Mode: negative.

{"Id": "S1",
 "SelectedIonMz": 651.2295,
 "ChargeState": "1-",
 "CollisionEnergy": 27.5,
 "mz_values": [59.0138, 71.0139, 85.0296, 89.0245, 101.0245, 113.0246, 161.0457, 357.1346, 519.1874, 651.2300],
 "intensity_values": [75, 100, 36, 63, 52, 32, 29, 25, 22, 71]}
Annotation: Ion formula C31H39O15-; adduct and structure open. Estimated probability 0.98.
Fragment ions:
  59.0138: C2H3O2-
  71.0139: C3H3O2-
  85.0296: C4H5O2-
  89.0245: C3H5O3-
  101.0245: C4H5O3-
  113.0246: C5H5O3-
  161.0457: C6H9O5-
  357.1346: C20H21O6-
  519.1874: C26H31O11-
  651.2300: precursor

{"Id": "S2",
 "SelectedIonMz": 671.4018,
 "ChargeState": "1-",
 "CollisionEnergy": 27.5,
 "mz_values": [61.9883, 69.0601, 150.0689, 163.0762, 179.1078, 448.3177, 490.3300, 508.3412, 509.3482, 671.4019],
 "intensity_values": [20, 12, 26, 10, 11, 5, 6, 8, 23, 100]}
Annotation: Ion formula C35H59O12-; adduct and structure open. Likely class: Prenol lipids. Estimated probability 0.94.
Fragment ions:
  150.0689: C9H10O2-•
  163.0762: C10H11O2-
  179.1078: C11H15O2-
  490.3300: C29H46O6-•
  508.3412: C29H48O7-•
  509.3482: C29H49O7-
  671.4019: precursor

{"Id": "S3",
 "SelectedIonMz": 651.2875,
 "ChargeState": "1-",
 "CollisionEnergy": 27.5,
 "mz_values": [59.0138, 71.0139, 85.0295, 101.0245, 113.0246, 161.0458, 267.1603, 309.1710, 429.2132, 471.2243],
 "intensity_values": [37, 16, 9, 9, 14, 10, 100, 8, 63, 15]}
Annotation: Ion C29H47O16-, likely [M+CH3COO]- of C27H44O14; structure open. Estimated probability 0.94.
Fragment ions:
  59.0138: C2H3O2-
  71.0139: C3H3O2-
  85.0295: C4H5O2-
  101.0245: C4H5O3-
  113.0246: C5H5O3-
  161.0458: C6H9O5-
  267.1603: C15H23O4-
  309.1710: C17H25O5-
  429.2132: C21H33O9-
  471.2243: C23H35O10-

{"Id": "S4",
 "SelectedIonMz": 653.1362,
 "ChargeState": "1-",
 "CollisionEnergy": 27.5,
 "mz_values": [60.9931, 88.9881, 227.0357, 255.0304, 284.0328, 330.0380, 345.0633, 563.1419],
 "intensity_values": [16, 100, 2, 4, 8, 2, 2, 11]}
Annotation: Formula C28H30O18 ([M-H]-), rings plus double bonds: 14. No structure assigned.
Fragment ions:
  60.9931: CHO3-
  88.9881: C2HO4-
  563.1419: C26H27O14- (C2H2O4 lost)

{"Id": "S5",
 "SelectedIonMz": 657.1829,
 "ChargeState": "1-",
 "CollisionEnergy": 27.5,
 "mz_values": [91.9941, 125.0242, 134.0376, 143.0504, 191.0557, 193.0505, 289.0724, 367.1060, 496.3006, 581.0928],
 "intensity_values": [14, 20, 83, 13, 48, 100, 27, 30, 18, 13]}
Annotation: Ion formula C32H33O15-; adduct and structure open. Estimated probability 0.90.
Fragment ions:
  125.0242: C6H5O3-
  134.0376: C8H6O2-•
  143.0504: C10H7O-
  191.0557: C7H11O6-
  193.0505: C10H9O4-
  289.0724: C15H13O6-

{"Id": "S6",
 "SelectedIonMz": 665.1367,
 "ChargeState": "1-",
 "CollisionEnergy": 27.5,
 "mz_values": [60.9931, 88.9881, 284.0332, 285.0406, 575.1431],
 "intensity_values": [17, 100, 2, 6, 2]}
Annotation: Ion formula probably C29H29O18-. Estimated probability 0.52.
Chance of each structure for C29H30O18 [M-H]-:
  O=C(O)CC(=O)OCC1OC(Oc2c(-c3ccc(O)cc3)oc3cc(O)cc(O)c3c2=O)C(O)C(OC2OCC(O)(CO)C2O)C1O 14%
  none of these 86%
Fragment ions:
  60.9931: CHO3-
  88.9881: C2HO4-
  285.0406: C15H9O6-

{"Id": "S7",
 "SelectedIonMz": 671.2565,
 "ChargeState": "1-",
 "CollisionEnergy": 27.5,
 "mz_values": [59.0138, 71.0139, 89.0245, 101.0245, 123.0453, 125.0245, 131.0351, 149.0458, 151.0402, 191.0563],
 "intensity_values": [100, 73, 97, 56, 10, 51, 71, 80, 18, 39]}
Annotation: Ion formula probably C31H43O16-. Estimated probability 0.77.
Fragment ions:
  59.0138: C2H3O2-
  71.0139: C3H3O2-
  89.0245: C3H5O3-
  101.0245: C4H5O3-
  123.0453: C7H7O2-
  125.0245: C6H5O3-
  131.0351: C5H7O4-
  149.0458: C5H9O5-
  151.0402: C8H7O3-
  191.0563: C7H11O6-

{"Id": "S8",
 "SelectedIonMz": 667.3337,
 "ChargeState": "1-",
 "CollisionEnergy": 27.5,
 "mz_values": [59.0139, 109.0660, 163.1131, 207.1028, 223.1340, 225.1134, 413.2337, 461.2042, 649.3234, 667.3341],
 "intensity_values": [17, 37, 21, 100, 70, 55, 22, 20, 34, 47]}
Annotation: Ion C34H51O13-, likely [M-H]- of C34H52O13; structure open. Estimated probability 0.85.
Fragment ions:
  59.0139: C2H3O2-
  109.0660: C7H9O-
  163.1131: C11H15O-
  207.1028: C12H15O3-
  223.1340: C13H19O3-
  225.1134: C12H17O4-
  413.2337: C25H33O5-
  461.2042: C21H33O11-
  649.3234: C34H49O12- (H2O lost)
  667.3341: precursor

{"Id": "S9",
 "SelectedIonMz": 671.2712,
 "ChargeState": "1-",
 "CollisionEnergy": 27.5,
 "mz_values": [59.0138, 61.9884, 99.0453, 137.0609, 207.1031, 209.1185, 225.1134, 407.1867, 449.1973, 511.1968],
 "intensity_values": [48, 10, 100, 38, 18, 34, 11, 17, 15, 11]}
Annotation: Ion formula C35H43O13-; adduct and structure open. Estimated probability 0.99.
Fragment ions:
  59.0138: C2H3O2-
  99.0453: C5H7O2-
  137.0609: C8H9O2-
  207.1031: C12H15O3-
  209.1185: C12H17O3-
  225.1134: C12H17O4-
  407.1867: C25H27O5-
  449.1973: C27H29O6-
  511.1968: C28H31O9-

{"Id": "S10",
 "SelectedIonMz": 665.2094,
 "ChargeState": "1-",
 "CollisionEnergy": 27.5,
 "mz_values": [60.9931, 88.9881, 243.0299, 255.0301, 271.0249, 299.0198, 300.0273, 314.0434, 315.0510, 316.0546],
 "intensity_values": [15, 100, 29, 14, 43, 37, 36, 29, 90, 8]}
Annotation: Ion C31H37O16-, likely [M-H]- of C31H38O16; structure open. Likely class: Flavonoids. Estimated probability 0.83.
Fragment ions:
  60.9931: CHO3-
  88.9881: C2HO4-
  243.0299: C13H7O5-
  300.0273: C15H8O7-•
  314.0434: C16H10O7-•
  315.0510: C16H11O7-

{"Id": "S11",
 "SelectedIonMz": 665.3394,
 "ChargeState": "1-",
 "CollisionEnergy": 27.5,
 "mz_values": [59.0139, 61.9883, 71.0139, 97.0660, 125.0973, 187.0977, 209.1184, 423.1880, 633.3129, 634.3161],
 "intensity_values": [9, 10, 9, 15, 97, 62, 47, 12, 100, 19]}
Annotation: Ion formula C31H53O15-; adduct and structure open. Estimated probability 0.99.
Fragment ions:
  59.0139: C2H3O2-
  71.0139: C3H3O2-
  97.0660: C6H9O-
  125.0973: C8H13O-
  187.0977: C9H15O4-
  209.1184: C12H17O3-
  423.1880: C18H31O11-
  633.3129: C30H49O14- (CH4O lost)

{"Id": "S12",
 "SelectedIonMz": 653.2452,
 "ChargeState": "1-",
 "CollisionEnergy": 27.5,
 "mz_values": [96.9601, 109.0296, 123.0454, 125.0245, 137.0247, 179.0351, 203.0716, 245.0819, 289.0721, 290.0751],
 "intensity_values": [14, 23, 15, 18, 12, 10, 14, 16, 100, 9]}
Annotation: Ion formula probably C31H41O15-. Estimated probability 0.79.
Fragment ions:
  109.0296: C6H5O2-
  123.0454: C7H7O2-
  125.0245: C6H5O3-
  137.0247: C7H5O3-
  179.0351: C9H7O4-
  203.0716: C12H11O3-
  245.0819: C14H13O4-
  289.0721: C15H13O6-

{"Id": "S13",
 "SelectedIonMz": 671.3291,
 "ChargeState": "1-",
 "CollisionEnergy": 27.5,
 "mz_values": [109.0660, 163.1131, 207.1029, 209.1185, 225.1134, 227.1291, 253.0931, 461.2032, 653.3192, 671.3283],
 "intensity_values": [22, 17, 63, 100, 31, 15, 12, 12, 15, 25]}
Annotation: Ion C33H51O14-, likely [M-H]- of C33H52O14; structure open. Estimated probability 0.81.
Fragment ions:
  109.0660: C7H9O-
  163.1131: C11H15O-
  207.1029: C12H15O3-
  209.1185: C12H17O3-
  225.1134: C12H17O4-
  227.1291: C12H19O4-
  253.0931: C9H17O8-
  461.2032: C21H33O11-
  653.3192: C33H49O13- (H2O lost)
  671.3283: precursor

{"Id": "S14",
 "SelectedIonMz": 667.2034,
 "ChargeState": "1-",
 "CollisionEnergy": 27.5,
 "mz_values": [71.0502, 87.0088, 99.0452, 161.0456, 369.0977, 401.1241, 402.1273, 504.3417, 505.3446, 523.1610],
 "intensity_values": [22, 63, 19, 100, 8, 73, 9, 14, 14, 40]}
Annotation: Ion C34H35O14-, likely [M-H]- of C34H36O14; structure open. Estimated probability 0.97.
Fragment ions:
  71.0502: C4H7O-
  87.0088: C3H3O3-
  99.0452: C5H7O2-
  161.0456: C6H9O5-
  369.0977: C20H17O7-
  401.1241: C21H21O8-
  523.1610: C28H27O10-

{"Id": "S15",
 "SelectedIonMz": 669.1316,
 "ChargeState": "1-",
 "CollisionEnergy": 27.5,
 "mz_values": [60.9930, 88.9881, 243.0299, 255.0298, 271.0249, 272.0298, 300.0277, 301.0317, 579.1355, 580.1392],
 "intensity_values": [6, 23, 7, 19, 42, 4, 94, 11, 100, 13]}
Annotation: Ion formula C28H29O19-; adduct and structure open. Likely class: Flavonoids. Estimated probability 0.98.
Fragment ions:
  60.9930: CHO3-
  88.9881: C2HO4-
  243.0299: C13H7O5-
  300.0277: C15H8O7-•
  579.1355: C26H27O15- (C2H2O4 lost)

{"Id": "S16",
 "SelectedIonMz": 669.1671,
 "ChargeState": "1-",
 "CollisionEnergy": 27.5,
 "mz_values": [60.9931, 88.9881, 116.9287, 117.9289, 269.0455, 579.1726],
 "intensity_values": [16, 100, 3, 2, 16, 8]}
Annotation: Ion formula probably C29H33O18-. Estimated probability 0.73.
Fragment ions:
  60.9931: CHO3-
  88.9881: C2HO4-
  269.0455: C15H9O5-
  579.1726: C27H31O14- (C2H2O4 lost)

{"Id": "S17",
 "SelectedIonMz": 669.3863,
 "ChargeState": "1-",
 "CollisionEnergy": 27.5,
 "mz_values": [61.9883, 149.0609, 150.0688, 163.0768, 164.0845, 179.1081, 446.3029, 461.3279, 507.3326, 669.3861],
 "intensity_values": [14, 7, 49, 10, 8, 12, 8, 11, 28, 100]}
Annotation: Ion formula C35H57O12-; adduct and structure open. Estimated probability 0.98.
Fragment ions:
  149.0609: C9H9O2-
  150.0688: C9H10O2-•
  163.0768: C10H11O2-
  164.0845: C10H12O2-•
  179.1081: C11H15O2-
  461.3279: C28H45O5-
  507.3326: C29H47O7-
  669.3861: precursor

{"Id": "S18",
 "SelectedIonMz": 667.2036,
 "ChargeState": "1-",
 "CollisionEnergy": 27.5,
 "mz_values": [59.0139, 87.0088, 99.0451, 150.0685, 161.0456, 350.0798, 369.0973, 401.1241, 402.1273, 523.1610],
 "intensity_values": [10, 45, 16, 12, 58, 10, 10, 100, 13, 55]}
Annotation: Ion C34H35O14-, likely [M-H]- of C34H36O14; structure open. Estimated probability 0.97.
Fragment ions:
  59.0139: C2H3O2-
  87.0088: C3H3O3-
  99.0451: C5H7O2-
  150.0685: C9H10O2-•
  161.0456: C6H9O5-
  401.1241: C21H21O8-
  523.1610: C28H27O10-

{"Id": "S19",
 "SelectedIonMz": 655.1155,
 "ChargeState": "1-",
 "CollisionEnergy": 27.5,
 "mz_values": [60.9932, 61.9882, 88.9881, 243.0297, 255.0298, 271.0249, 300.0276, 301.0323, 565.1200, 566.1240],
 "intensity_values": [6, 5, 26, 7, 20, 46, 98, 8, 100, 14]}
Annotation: Ion formula C27H27O19-; adduct and structure open. Estimated probability 0.91.
Fragment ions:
  60.9932: CHO3-
  88.9881: C2HO4-
  243.0297: C13H7O5-
  300.0276: C15H8O7-•
  565.1200: C25H25O15- (C2H2O4 lost)

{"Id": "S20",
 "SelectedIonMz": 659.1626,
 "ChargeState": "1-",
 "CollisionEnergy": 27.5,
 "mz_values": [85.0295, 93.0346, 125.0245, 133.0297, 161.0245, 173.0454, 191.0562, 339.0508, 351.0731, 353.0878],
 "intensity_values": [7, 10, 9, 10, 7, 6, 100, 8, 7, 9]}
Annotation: Ion C31H31O16-, likely [M-H]- of C31H32O16; structure open. Likely class: Organooxygen compounds. Estimated probability 0.98.
Fragment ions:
  85.0295: C4H5O2-
  93.0346: C6H5O-
  125.0245: C6H5O3-
  133.0297: C8H5O2-
  161.0245: C9H5O3-
  173.0454: C7H9O5-
  191.0562: C7H11O6-
  339.0508: C18H11O7-
  351.0731: C16H15O9-
  353.0878: C16H17O9-

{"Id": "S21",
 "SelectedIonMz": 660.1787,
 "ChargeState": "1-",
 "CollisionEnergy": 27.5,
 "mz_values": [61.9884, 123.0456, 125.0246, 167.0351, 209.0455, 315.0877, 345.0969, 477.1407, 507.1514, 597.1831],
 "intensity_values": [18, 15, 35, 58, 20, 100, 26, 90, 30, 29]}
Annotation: The ion is best explained as C27H34NO18-.
Fragment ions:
  123.0456: C7H7O2-
  125.0246: C6H5O3-
  167.0351: C8H7O4-
  209.0455: C10H9O5-
  315.0877: C17H15O6-
  477.1407: C23H25O11-
  507.1514: C24H27O12-

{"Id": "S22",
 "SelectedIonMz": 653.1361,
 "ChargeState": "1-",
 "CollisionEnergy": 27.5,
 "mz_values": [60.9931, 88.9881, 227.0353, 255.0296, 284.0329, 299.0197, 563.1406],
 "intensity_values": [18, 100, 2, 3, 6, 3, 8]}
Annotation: Formula only (level 4): C28H30O18, [M-H]-.
Fragment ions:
  60.9931: CHO3-
  88.9881: C2HO4-
  563.1406: C26H27O14- (C2H2O4 lost)

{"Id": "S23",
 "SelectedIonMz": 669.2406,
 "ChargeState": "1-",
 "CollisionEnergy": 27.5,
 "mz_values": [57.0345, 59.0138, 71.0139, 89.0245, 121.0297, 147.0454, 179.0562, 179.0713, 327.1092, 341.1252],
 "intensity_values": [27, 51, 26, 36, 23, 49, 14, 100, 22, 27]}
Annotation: Ion formula C31H41O16-; adduct and structure open. Estimated probability 0.99.
Fragment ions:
  57.0345: C3H5O-
  59.0138: C2H3O2-
  71.0139: C3H3O2-
  89.0245: C3H5O3-
  121.0297: C7H5O2-
  147.0454: C9H7O2-
  179.0562: C6H11O6-
  179.0713: C10H11O3-
  327.1092: C15H19O8-
  341.1252: C16H21O8-

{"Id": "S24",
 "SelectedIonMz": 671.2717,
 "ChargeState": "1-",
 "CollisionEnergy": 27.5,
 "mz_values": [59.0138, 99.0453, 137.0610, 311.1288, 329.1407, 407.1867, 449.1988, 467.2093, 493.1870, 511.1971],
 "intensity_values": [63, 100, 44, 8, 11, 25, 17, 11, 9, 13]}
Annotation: Ion formula C35H43O13-; adduct and structure open. Estimated probability 0.99.
Fragment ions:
  59.0138: C2H3O2-
  99.0453: C5H7O2-
  137.0610: C8H9O2-
  311.1288: C19H19O4-
  329.1407: C19H21O5-
  407.1867: C25H27O5-
  449.1988: C27H29O6-
  467.2093: C27H31O7-
  493.1870: C28H29O8-
  511.1971: C28H31O9-

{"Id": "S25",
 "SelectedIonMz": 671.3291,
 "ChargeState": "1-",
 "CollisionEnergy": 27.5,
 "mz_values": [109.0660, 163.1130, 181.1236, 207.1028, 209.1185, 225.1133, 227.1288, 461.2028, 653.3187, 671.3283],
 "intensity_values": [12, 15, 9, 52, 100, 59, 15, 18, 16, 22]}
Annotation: Ion C33H51O14-, likely [M-H]- of C33H52O14; structure open. Estimated probability 0.81.
Fragment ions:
  109.0660: C7H9O-
  163.1130: C11H15O-
  181.1236: C11H17O2-
  207.1028: C12H15O3-
  209.1185: C12H17O3-
  225.1133: C12H17O4-
  227.1288: C12H19O4-
  461.2028: C21H33O11-
  653.3187: C33H49O13- (H2O lost)
  671.3283: precursor

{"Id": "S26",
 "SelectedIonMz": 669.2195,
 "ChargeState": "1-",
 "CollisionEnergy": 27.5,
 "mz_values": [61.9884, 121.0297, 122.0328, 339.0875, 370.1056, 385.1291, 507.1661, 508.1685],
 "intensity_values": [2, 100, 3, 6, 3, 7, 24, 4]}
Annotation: Ion C34H37O14-, likely [M-H]- of C34H38O14; structure open. Likely class: Tannins. Estimated probability 0.98.
Fragment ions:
  121.0297: C7H5O2-
  339.0875: C19H15O6-
  385.1291: C21H21O7-
  507.1661: C28H27O9-

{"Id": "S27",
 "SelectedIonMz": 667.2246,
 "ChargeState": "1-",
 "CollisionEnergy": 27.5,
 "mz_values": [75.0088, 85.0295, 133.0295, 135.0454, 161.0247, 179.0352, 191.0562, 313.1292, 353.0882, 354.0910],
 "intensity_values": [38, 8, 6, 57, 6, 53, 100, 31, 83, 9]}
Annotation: Ion formula C31H39O16-; adduct and structure open. Estimated probability 0.91.
Fragment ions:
  75.0088: C2H3O3-
  85.0295: C4H5O2-
  133.0295: C8H5O2-
  135.0454: C8H7O2-
  161.0247: C9H5O3-
  179.0352: C9H7O4-
  191.0562: C7H11O6-
  313.1292: C15H21O7-
  353.0882: C16H17O9-

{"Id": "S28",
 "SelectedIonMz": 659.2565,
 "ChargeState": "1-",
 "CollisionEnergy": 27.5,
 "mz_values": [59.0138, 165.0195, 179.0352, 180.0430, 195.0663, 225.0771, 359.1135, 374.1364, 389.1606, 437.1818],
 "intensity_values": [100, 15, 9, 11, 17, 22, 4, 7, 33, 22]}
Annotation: Ion C30H43O16-, likely [M+CH3COO]- of C28H40O14; structure open. Estimated probability 0.93.
Chance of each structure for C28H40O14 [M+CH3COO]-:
  COc1cc(CCCO)cc(OC)c1OC(CO)C(O)c1cc(OC)c(OC2OC(CO)C(O)C(O)C2O)c(OC)c1 (in silico) 19%
  none of these 81%
Fragment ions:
  59.0138: C2H3O2-
  165.0195: C8H5O4-
  179.0352: C9H7O4-
  180.0430: C9H8O4-•
  195.0663: C10H11O4-
  225.0771: C11H13O5-
  389.1606: C21H25O7-
  437.1818: C22H29O9-

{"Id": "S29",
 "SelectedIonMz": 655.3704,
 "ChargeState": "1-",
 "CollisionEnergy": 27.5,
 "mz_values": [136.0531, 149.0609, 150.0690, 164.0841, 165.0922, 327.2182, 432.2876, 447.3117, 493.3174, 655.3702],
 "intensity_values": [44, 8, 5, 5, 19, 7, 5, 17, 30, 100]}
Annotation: Ion C34H55O12-, likely [M-H]- of C34H56O12; structure open. Estimated probability 0.95.
Fragment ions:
  136.0531: C8H8O2-•
  149.0609: C9H9O2-
  150.0690: C9H10O2-•
  164.0841: C10H12O2-•
  165.0922: C10H13O2-
  327.2182: C18H31O5-
  432.2876: C26H40O5-•
  447.3117: C27H43O5-
  493.3174: C28H45O7-
  655.3702: precursor

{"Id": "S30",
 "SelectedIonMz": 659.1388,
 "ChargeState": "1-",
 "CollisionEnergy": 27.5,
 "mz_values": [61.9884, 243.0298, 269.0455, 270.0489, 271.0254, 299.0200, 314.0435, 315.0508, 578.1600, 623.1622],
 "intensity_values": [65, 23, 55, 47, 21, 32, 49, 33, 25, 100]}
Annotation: Ion formula C28H32ClO16-; adduct and structure open. Likely class: Flavonoids. Estimated probability 1.00.
Fragment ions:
  243.0298: C13H7O5-
  269.0455: C15H9O5-
  314.0435: C16H10O7-•
  315.0508: C16H11O7-
  623.1622: C28H31O16- (HCl lost)

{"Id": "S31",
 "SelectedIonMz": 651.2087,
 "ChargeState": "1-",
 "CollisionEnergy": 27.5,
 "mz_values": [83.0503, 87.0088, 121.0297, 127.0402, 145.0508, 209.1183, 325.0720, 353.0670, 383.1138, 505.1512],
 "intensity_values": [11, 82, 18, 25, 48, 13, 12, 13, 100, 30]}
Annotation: Ion formula C34H35O13-; adduct and structure open. Estimated probability 0.93.
Fragment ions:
  83.0503: C5H7O-
  87.0088: C3H3O3-
  121.0297: C7H5O2-
  127.0402: C6H7O3-
  145.0508: C6H9O4-
  209.1183: C12H17O3-
  325.0720: C18H13O6-
  353.0670: C19H13O7-
  383.1138: C21H19O7-
  505.1512: C28H25O9-

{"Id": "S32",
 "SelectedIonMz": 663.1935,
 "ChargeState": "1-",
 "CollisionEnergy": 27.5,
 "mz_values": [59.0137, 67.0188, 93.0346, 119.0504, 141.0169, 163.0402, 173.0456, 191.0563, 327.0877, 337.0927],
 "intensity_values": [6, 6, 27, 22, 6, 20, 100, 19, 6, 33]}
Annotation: Ion C31H35O16-; neutral C31H36O16, RDBE 14; structure open.
Fragment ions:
  59.0137: C2H3O2-
  67.0188: C4H3O-
  93.0346: C6H5O-
  119.0504: C8H7O-
  163.0402: C9H7O3-
  173.0456: C7H9O5-
  191.0563: C7H11O6-
  327.0877: C18H15O6-
  337.0927: C16H17O8-

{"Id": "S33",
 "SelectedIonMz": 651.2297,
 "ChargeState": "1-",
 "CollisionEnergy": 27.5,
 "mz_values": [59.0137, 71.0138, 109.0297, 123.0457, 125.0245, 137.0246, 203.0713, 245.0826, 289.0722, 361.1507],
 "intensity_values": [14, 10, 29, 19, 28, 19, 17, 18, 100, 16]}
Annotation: Ion C31H39O15-, likely [M-H]- of C31H40O15; structure open. Estimated probability 0.84.
Fragment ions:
  59.0137: C2H3O2-
  71.0138: C3H3O2-
  109.0297: C6H5O2-
  123.0457: C7H7O2-
  125.0245: C6H5O3-
  137.0246: C7H5O3-
  203.0713: C12H11O3-
  245.0826: C14H13O4-
  289.0722: C15H13O6-
  361.1507: C16H25O9-

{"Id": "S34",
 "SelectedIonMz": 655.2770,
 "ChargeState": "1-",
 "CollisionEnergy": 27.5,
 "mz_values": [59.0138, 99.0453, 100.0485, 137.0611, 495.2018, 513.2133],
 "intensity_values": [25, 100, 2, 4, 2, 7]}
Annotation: Ion formula C35H43O12-; adduct and structure open. Likely class: Carboxylic acids and derivatives. Estimated probability 0.97.
Fragment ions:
  59.0138: C2H3O2-
  99.0453: C5H7O2-
  513.2133: C28H33O9-

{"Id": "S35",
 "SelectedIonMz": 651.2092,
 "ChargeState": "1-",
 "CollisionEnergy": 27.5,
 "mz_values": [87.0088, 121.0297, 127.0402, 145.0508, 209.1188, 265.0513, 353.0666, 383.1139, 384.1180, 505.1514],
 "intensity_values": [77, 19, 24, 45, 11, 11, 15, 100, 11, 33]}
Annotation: Ion formula C34H35O13-; adduct and structure open. Estimated probability 0.93.
Fragment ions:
  87.0088: C3H3O3-
  121.0297: C7H5O2-
  127.0402: C6H7O3-
  145.0508: C6H9O4-
  209.1188: C12H17O3-
  265.0513: C16H9O4-
  353.0666: C19H13O7-
  383.1139: C21H19O7-
  505.1514: C28H25O9-

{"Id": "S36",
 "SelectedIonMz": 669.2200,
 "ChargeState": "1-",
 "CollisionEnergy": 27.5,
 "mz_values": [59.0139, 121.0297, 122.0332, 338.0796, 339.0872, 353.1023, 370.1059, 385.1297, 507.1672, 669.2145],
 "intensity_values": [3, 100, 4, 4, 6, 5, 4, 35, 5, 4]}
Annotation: Ion C34H37O14-, likely [M-H]- of C34H38O14; structure open. Likely class: Tannins. Estimated probability 0.97.
Fragment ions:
  121.0297: C7H5O2-
  339.0872: C19H15O6-
  385.1297: C21H21O7-
  507.1672: C28H27O9-
  669.2145: precursor

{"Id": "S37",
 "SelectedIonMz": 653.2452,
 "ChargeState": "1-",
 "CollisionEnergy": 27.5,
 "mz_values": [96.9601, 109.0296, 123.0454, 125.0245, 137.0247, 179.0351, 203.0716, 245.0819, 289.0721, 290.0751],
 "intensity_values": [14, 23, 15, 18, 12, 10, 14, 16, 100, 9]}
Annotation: Ion formula probably C31H41O15-. Estimated probability 0.79.
Fragment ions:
  109.0296: C6H5O2-
  123.0454: C7H7O2-
  125.0245: C6H5O3-
  137.0247: C7H5O3-
  179.0351: C9H7O4-
  203.0716: C12H11O3-
  245.0819: C14H13O4-
  289.0721: C15H13O6-

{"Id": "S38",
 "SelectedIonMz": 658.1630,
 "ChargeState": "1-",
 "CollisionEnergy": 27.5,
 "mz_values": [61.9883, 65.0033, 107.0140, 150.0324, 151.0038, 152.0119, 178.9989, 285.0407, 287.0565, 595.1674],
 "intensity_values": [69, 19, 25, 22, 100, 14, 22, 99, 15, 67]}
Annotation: Precursor ion composition C27H32NO18-; no structure assigned.
Fragment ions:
  65.0033: C4HO-
  150.0324: C8H6O3-•
  152.0119: C7H4O4-•
  285.0407: C15H9O6-
  287.0565: C15H11O6-

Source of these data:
Organism listed for the study: Schisandra chinensis
MS platform: Q Exactive
Project: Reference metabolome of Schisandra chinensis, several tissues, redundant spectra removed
